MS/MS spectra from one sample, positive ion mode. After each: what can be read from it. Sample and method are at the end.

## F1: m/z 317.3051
112.089/0.04;
110.072/0.06;
107.072/0.75;
97.102/0.05 C7H13+;
89.060/1.00;
87.045/0.14;
85.102/0.31 C6H13+
Call: Composition C19H41O3+; not identified further. Another ion of the same compound would help confirm this. RT 6.2 min.

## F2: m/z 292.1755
292.176/0.40 precursor;
174.084/0.11;
173.081/1.00 C8H13O4+;
155.070/0.11 C8H11O3+;
111.044/0.12 C6H7O2+
Call: Composition C13H26NO6+; not identified further. RT 0.6 min.

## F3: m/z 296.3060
296.306/1.00 precursor;
257.014/0.04;
237.114/0.05;
217.105/0.07;
215.004/0.05;
183.188/0.08;
141.147/0.08;
140.143/0.91 C9H18N+;
85.030/0.05
Call: Composition C18H38N3+; not identified further. RT 0.7 min.

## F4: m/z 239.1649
239.164/0.59 precursor;
221.153/0.33;
200.071/0.12;
195.124/0.09;
163.075/0.38;
155.109/0.09;
153.092/0.09;
138.101/0.10;
137.096/0.79 C9H13O+;
135.082/0.12;
133.086/0.17;
123.118/0.12;
123.082/0.11;
121.103/0.13;
119.087/0.11;
111.082/0.11;
109.101/1.00 C8H13+;
109.066/0.14;
107.086/0.17 C8H11+;
105.034/0.45 C7H5O+;
99.082/0.09;
99.044/0.19 C5H7O2+;
97.066/0.09 C6H9O+;
95.086/0.28 C7H11+;
95.050/0.13;
93.071/0.13;
89.060/0.34;
81.070/0.18 C6H9+
Call: Composition C14H23O3+; not identified further. RT 4.5 min.

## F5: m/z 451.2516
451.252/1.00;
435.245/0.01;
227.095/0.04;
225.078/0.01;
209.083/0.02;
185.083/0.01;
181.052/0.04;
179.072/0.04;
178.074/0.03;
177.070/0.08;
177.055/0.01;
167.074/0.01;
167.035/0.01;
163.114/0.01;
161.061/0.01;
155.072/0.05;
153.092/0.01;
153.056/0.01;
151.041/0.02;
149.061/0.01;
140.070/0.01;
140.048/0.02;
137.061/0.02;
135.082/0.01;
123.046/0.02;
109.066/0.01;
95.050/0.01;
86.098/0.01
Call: Unassigned. RT 2.4 min.

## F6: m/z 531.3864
531.386/1.00 precursor;
217.147/0.01;
125.098/0.01;
117.091/0.02 C6H13O2+;
115.076/0.01 C6H11O2+;
110.072/0.01;
109.101/0.01 C8H13+;
108.086/0.01;
107.086/0.01 C8H11+;
99.081/0.01 C6H11O+;
97.102/0.01 C7H13+;
95.086/0.01 C7H11+;
93.071/0.01;
89.060/0.01;
87.045/0.02 C4H7O2+;
83.087/0.01;
81.070/0.01 C6H9+
Call: Ion C27H56NaO8+, likely [M+Na]+ of C27H56O8; structure open. Class: Organooxygen compounds. Another ion of the same compound would help confirm this. RT 5.7 min.

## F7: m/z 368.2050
368.204/1.00 precursor;
300.787/0.03;
289.130/0.15;
274.086/0.03;
238.096/0.04;
211.096/0.05;
206.154/0.14 C13H20NO+;
186.047/0.03;
185.042/0.63 C6H10NaO5+;
184.172/0.16;
181.085/0.06 C10H13O3+;
163.062/0.04;
145.051/0.11;
140.068/0.45 C5H11NNaO2+;
128.108/0.31 C7H14NO+;
127.041/0.21;
103.096/0.04;
103.040/0.16;
102.092/0.57 C5H12NO+;
85.030/0.12;
76.093/0.03
Call: Ion C17H31NNaO6+, likely [M+Na]+ of C17H31NO6; structure open. Another ion of the same compound would help confirm this. RT 1.2 min.

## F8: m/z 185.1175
167.109/0.14;
163.115/0.20;
153.055/0.32;
149.096/0.11 C10H13O+;
139.112/0.54 C9H15O+;
131.086/0.15;
125.098/0.14;
125.060/0.20 C7H9O2+;
123.117/0.26;
123.081/0.13;
122.105/0.11;
121.101/1.00 C9H13+;
111.117/0.16 C8H15+;
111.044/0.24 C6H7O2+;
107.087/0.24;
101.060/0.22 C5H9O2+;
99.044/0.15 C5H7O2+;
97.102/0.62 C7H13+;
97.065/0.51 C6H9O+;
95.086/0.50 C7H11+;
93.070/0.87 C7H9+;
88.022/0.17;
85.066/0.12;
85.029/0.29 C4H5O2+;
83.087/0.21;
83.050/0.35 C5H7O+;
81.070/0.78 C6H9+;
79.055/0.32 C6H7+
Call: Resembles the [M+H]+ spectrum of Allyl hexanoate (C=CCOC(=O)CCCCC, m/z 157.1223); the precursor differs by +CO. Formula C10H16O3, [M+H]+. The scaffold is a hypothesis. RT 3.3 min.

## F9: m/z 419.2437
375.219/0.06;
357.208/0.15;
340.291/0.25;
339.287/1.00 C19H40NaO3+;
339.249/0.05;
175.097/0.14 C8H15O4+;
89.060/0.06 C4H9O2+;
87.045/0.20 C4H7O2+;
85.103/0.05
Call: Ion C19H40NaO6S+, likely [M+Na]+ of C19H40O6S; structure open. RT 6.2 min.
Structure candidates for C19H40O6S [M+Na]+, most likely first: 2-(2-pentadecoxyethoxy)ethyl hydrogen sulfate, CCCCCCCCCCCCCCCOCCOCCOS(=O)(=O)O 0.10; [(2R)-3-hexadecoxy-2-hydroxypropyl] hydrogen sulfate, CCCCCCCCCCCCCCCCOCC(O)COS(=O)(=O)O 0.08; 1,3-bis(2-ethylhexoxy)propan-2-yl hydrogen sulfate, CCCCC(CC)COCC(COCC(CC)CCCC)OS(=O)(=O)O 0.04; not listed 0.78

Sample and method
Listed for the study as a whole: Homo sapiens, environmental samples
Mass spectrometer: Orbitrap (Q-Exactive)
Preparation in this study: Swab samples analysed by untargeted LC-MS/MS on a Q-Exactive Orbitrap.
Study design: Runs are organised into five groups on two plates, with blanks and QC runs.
Material: swab
MassIVE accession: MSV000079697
